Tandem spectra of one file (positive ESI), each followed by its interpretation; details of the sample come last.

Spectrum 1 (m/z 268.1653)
84.0809;3%,
125.0710;12% C6H9N2O+,
126.0914;3%,
153.0659;2%,
181.1336;4% C10H17N2O+ (C3H5NO2 lost),
209.1286;100% C11H17N2O2+ (C2H5NO lost),
226.1552;40% C11H20N3O2+ (C2H2O lost),
250.1550;4%,
268.1653;75% C13H22N3O3+ (precursor)
What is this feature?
Composition C13H22N3O3+; not identified further. Likely class: Carboxylic acids and derivatives. (p = 1.00). Elutes at 1.1 min.

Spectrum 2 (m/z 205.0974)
118.0652;7% C8H8N+ (C3H5NO2 lost),
132.0808;4% C9H10N+ (C2H3NO2 lost),
144.0809;11% C10H10N+ (CH3NO2 lost),
146.0601;65% C9H8NO+ (C2H5NO lost),
159.0919;7% C10H11N2+ (CH2O2 lost),
170.0601;4% C11H8NO+ (H2O + NH3 lost),
188.0706;100% C11H10NO2+ (NH3 lost)
Annotation?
Level 2: Tryptophan | C11H12N2O2 | [M+H]+ | NC(Cc1c[nH]c2ccccc12)C(=O)O Could also be O=C(O)CNCc1c[nH]c2ccccc12. (Indoles and derivatives). Elutes at 1.2 min.

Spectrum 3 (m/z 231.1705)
86.0965;63% C5H12N+,
132.1019;88% C6H14NO2+ (C5H9NO lost),
185.1648;26% C10H21N2O+ (CH2O2 lost),
213.1603;3%,
231.1704;100% C11H23N2O3+ (precursor)
What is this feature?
Ion C11H23N2O3+, likely [M+H]+ of C11H22N2O3; structure open. Likely class: Carboxylic acids and derivatives. (p = 0.99). Elutes at 1.2 min.
Ranked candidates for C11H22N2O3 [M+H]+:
- Valylleucine, CC(C)CC(NC(=O)C(N)C(C)C)C(=O)O (25%)
- ValylIsoleucine, CCC(C)C(NC(=O)C(N)C(C)C)C(=O)O (17%)
- none of these (58%)

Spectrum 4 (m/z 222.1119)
76.9964;1%,
91.0543;8% C7H7+,
104.1285;2%,
119.0492;28% C8H7O+,
135.0441;10% C8H7O2+ (C4H9NO lost),
145.0634;1%,
163.0395;17% C9H7O3+ (C3H9N lost),
163.0757;3% C10H11O2+ (C2H5NO lost),
176.0701;2% C10H10NO2+ (C2H6O lost),
176.1186;3%,
178.1227;34% C11H16NO+ (CO2 lost),
204.1014;1% C12H14NO2+ (H2O lost),
222.1125;100% C12H16NO3+ (precursor)
What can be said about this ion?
Ion C12H16NO3+, likely [M+H]+ of C12H15NO3; structure open. (p = 0.84). Elutes at 1.2 min.

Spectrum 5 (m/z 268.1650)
84.0810;4% C5H10N+,
125.0710;8% C6H9N2O+,
126.0914;4% C7H12NO+,
136.0620;5%,
181.1338;3%,
209.1285;100% C11H17N2O2+ (C2H5NO lost),
226.1552;39% C11H20N3O2+ (C2H2O lost),
268.1656;73% C13H22N3O3+ (precursor)
Which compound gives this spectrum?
Ion C13H22N3O3+, likely [M+H]+ of C13H21N3O3; structure open. Likely class: Carboxylic acids and derivatives. (p = 0.95). Elutes at 1.2 min.
Ranked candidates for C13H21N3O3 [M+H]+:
- CC(=O)NCCCCC1NC(=O)C2CCCN2C1=O (in silico) (21%)
- none of these (79%)

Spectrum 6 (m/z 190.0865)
118.0652;19% C8H8N+ (C3H4O2 lost),
121.9660;4%,
130.0652;100% C9H8N+ (C2H4O2 lost),
144.0809;64% C10H10N+ (CH2O2 lost),
160.0758;5% C10H10NO+ (CH2O lost),
166.9811;4%,
172.0759;33% C11H10NO+ (H2O lost),
190.0863;11% C11H12NO2+ (precursor)
Annotation?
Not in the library, but it fragments like Indolelactic acid (O=C(O)C(O)Cc1c[nH]c2ccccc12) offset by -15.9949 = -O. Likely C11H11NO2, observed as [M+H]+. The scaffold is a hypothesis. Elutes at 1.2 min.

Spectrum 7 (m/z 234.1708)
84.9597;4%,
86.0603;6% C4H8NO+,
88.0395;100% C3H6NO2+,
98.0967;6% C6H12N+,
99.0803;6% C6H11O+,
104.0708;5% C4H10NO2+,
107.0860;4%,
116.1071;7% C6H14NO+,
120.0024;3%,
120.0118;3%,
144.1021;91% C7H14NO2+ (C4H10O2 lost),
155.0699;4%,
173.0813;7%,
181.1223;13% C11H17O2+ (2 H2O + NH3 lost),
198.1126;5%,
199.1328;4% C11H19O3+ (H2O + NH3 lost),
210.0518;3%,
210.9521;4%,
216.1242;7%,
216.1595;34% C11H22NO3+ (H2O lost),
217.1078;26%
Best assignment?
Ion C11H24NO4+, likely [M+H]+ of C11H23NO4; structure open. Likely class: Carboxylic acids and derivatives. (p = 0.94). Elutes at 1.3 min.
Ranked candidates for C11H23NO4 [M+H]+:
- CC(C)CC(NCC(O)C(C)(C)O)C(=O)O (in silico) (20%)
- none of these (80%)

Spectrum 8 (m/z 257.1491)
82.0655;6% C5H8N+,
86.0965;6% C5H12N+,
100.0759;51% C5H10NO+,
100.1120;7% C6H14N+,
110.0966;52% C7H12N+,
112.0759;6% C6H10NO+,
114.8513;5%,
130.0498;10% C5H8NO3+,
140.0681;23%,
165.1387;5% C10H17N2+ (C2H4O4 lost),
229.1553;100% C11H21N2O3+ (CO lost),
239.1397;10% C12H19N2O3+ (H2O lost),
257.1530;12%
Identity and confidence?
Ion C12H21N2O4+, likely [M+H]+ of C12H20N2O4; structure open. Likely class: Carboxylic acids and derivatives. (p = 0.73). Elutes at 1.3 min.

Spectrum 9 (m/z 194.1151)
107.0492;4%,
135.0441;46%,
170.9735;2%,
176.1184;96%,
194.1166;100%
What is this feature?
No confident match or formula. Elutes at 1.3 min.

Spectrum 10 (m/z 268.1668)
84.0809;5% C5H10N+,
125.0709;7% C6H9N2O+,
126.0913;6% C7H12NO+,
136.0614;9%,
181.1329;2%,
209.1285;100% C11H17N2O2+ (C2H5NO lost),
226.1550;38% C11H20N3O2+ (C2H2O lost),
240.1709;10% C12H22N3O2+ (CO lost),
268.1656;72% C13H22N3O3+ (precursor)
Which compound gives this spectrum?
Ion C13H22N3O3+, likely [M+H]+ of C13H21N3O3; structure open. Likely class: Carboxylic acids and derivatives. (p = 0.94). Elutes at 1.3 min.
Ranked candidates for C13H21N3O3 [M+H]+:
- CC(=O)NCCCCC1NC(=O)C2CCCN2C1=O (in silico) (21%)
- none of these (79%)

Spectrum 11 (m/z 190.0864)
91.0390;6%,
118.0652;21% C8H8N+ (C3H4O2 lost),
121.9661;2%,
130.0652;100% C9H8N+ (C2H4O2 lost),
143.0727;3%,
144.0809;67% C10H10N+ (CH2O2 lost),
160.0758;4% C10H10NO+ (CH2O lost),
172.0758;36% C11H10NO+ (H2O lost),
190.0863;13% C11H12NO2+ (precursor)
Annotation?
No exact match. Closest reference: Indolelactic acid, O=C(O)C(O)Cc1c[nH]c2ccccc12 ([M+H]+ 206.0812), shifted by -15.9949 (-O). Likely C11H11NO2, observed as [M+H]+. The link is tentative. Elutes at 1.3 min.

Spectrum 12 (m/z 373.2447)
84.0446;10% C4H6NO+,
86.0965;72% C5H12N+,
101.0709;6% C4H9N2O+,
130.0499;50% C5H8NO3+,
147.0764;100% C5H11N2O3+,
161.0925;3%,
185.1647;8% C10H21N2O+,
199.1804;32% C11H23N2O+,
203.1027;4% C8H15N2O4+,
213.1592;6% C11H21N2O2+,
227.1757;10% C12H23N2O2+,
260.1602;16% C11H22N3O4+,
328.1013;3%,
373.2457;3% C17H33N4O5+ (precursor)
Best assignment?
Ion C17H33N4O5+, likely [M+H]+ of C17H32N4O5; structure open. (p = 0.97). Elutes at 1.4 min.

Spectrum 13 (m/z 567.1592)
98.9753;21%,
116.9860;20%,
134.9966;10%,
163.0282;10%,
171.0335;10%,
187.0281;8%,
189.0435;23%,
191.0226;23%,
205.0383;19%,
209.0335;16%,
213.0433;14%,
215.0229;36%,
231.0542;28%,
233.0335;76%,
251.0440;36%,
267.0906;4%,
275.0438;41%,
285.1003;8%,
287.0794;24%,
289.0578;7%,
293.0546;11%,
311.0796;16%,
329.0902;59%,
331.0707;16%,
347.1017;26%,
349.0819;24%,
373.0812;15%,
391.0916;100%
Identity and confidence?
Unassigned. Elutes at 1.4 min.

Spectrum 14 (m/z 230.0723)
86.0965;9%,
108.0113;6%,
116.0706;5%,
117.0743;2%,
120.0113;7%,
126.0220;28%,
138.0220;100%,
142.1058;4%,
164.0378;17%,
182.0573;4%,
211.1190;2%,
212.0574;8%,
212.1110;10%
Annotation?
Not annotated. Elutes at 1.4 min.

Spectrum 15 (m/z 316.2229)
86.0966;100% C5H12N+,
87.0442;5% C4H7O2+,
130.1589;5% C8H20N+,
157.0972;3%,
199.1805;51% C11H23N2O+,
203.1390;9% C9H19N2O3+,
227.1755;16% C12H23N2O2+ (C3H7NO2 lost),
229.1552;4%
What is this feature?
Ion C15H30N3O4+, likely [M+H]+ of C15H29N3O4; structure open. Likely class: Polypeptides. (p = 1.00). Elutes at 1.4 min.
Ranked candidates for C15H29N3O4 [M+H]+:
- Ile-Ile-Ala, CCC(C)C(N)C(=O)NC(C(=O)NC(C)C(=O)O)C(C)CC (9%)
- Leu-Leu-Ala, CC(C)CC(N)C(=O)NC(CC(C)C)C(=O)NC(C)C(=O)O (6%)
- Ile-Leu-Ala, CCC(C)C(N)C(=O)NC(CC(C)C)C(=O)NC(C)C(=O)O (6%)
- Leu-Ile-Ala, CCC(C)C(NC(=O)C(N)CC(C)C)C(=O)NC(C)C(=O)O (5%)
- none of these (74%)

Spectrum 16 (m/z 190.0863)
91.0389;3%,
117.0700;2% C9H9+ (C2H3NO2 lost),
118.0652;19% C8H8N+ (C3H4O2 lost),
130.0652;100% C9H8N+ (C2H4O2 lost),
137.0601;3%,
143.0730;2%,
144.0808;67% C10H10N+ (CH2O2 lost),
160.0758;5% C10H10NO+ (CH2O lost),
172.0758;34% C11H10NO+ (H2O lost),
172.1119;5%,
173.0808;2%,
190.0861;14% C11H12NO2+ (precursor)
Annotation?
Level 3: related to the [M+H]+ ion of Indolelactic acid, O=C(O)C(O)Cc1c[nH]c2ccccc12, with -O (-15.9949 Da). That gives C11H11NO2 ([M+H]+). The scaffold is a hypothesis. Elutes at 1.4 min.

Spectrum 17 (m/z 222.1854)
91.0543;45% C7H7+,
114.1278;1%,
130.1227;18% C7H16NO+ (C7H8 lost),
136.1121;2% C9H14N+ (C5H10O lost),
222.1855;100% C14H24NO+ (precursor)
Which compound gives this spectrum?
Ion C14H24NO+, likely [M]+ of C14H24NO; structure open. Likely class: Benzene and substituted derivatives. (p = 0.81). Elutes at 1.4 min.
Ranked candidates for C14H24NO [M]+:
- C[N+](C)(CCCCCO)Cc1ccccc1 (in silico) (19%)
- none of these (81%)

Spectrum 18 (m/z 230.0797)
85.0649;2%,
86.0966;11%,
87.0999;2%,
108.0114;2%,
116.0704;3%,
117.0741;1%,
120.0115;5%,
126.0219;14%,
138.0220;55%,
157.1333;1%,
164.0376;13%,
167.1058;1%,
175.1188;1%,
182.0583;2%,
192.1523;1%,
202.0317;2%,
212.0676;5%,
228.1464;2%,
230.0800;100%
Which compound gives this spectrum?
Unknown. Elutes at 1.5 min.

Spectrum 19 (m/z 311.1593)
159.0919;11% C10H11N2+,
161.1077;2% C10H13N2+,
173.1075;5% C11H13N2+,
177.1024;12% C10H13N2O+,
203.1178;3% C12H15N2O+,
233.1299;1%,
263.1378;1%,
293.1491;23% C15H21N2O4+ (H2O lost),
311.1596;100% C15H23N2O5+ (precursor)
What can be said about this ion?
C15H23N2O5+ fits the precursor and fragments; [M+H]+ of C15H22N2O5. Structure not assigned. Elutes at 1.5 min.

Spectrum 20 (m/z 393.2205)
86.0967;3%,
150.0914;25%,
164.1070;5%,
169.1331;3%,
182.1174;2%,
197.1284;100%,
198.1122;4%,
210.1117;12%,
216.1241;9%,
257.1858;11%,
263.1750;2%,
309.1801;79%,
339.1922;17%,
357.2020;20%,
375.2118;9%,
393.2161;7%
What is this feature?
Unknown. Elutes at 1.5 min.

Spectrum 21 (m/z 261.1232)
98.0601;5% C5H8NO+,
107.0492;30% C7H7O+,
113.0710;4% C5H9N2O+,
119.0492;2% C8H7O+,
136.0757;62% C8H10NO+,
147.0440;6% C9H7O2+,
154.0737;7% C7H10N2O2+•,
155.0815;17% C7H11N2O2+,
188.1071;5% C12H14NO+ (C2H3NO2 lost),
233.1284;12% C13H17N2O2+ (CO lost),
261.1231;100% C14H17N2O3+ (precursor)
Best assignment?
C14H16N2O3, [M+H]+: cyclo(tyrosyl-prolyl) or an isomer (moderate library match). c1(O)ccc(CC2N=C(O)C3CCCN3C2=O)cc1. (Organic acids and derivatives > Carboxylic acids and derivatives). Elutes at 1.5 min.

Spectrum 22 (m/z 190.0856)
86.0602;2%,
118.0652;21% C8H8N+ (C3H4O2 lost),
120.0808;18% C8H10N+ (C3H2O2 lost),
130.0652;100% C9H8N+ (C2H4O2 lost),
143.0730;2%,
144.0808;67% C10H10N+ (CH2O2 lost),
160.0762;3%,
162.0552;4% C9H8NO2+ (C2H4 lost),
162.1027;2%,
172.0758;32% C11H10NO+ (H2O lost),
190.0859;9% C11H12NO2+ (precursor)
What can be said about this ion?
Ion C11H12NO2+, likely [M+H]+ of C11H11NO2; structure open. Likely class: Indoles and derivatives. (p = 0.90). Elutes at 1.5 min.
Ranked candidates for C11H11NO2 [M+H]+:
- 2-hydroxy-3-(1H-indol-3-yl)propanal, O=CC(O)Cc1c[nH]c2ccccc12 (25%)
- 2-hydroxy-3-(1H-indol-2-yl)propanal, O=CC(O)Cc1cc2ccccc2[nH]1 (5%)
- none of these (70%)

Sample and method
Sample origin: Amycolatopsis
MS platform: Q-Exactive
Study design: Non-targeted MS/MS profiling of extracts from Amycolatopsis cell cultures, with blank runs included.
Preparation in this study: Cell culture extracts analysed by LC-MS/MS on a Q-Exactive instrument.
Material: cell culture extract
Method: Q-Exactive LC-MS/MS
Data set: Amycolatopsis Extracts
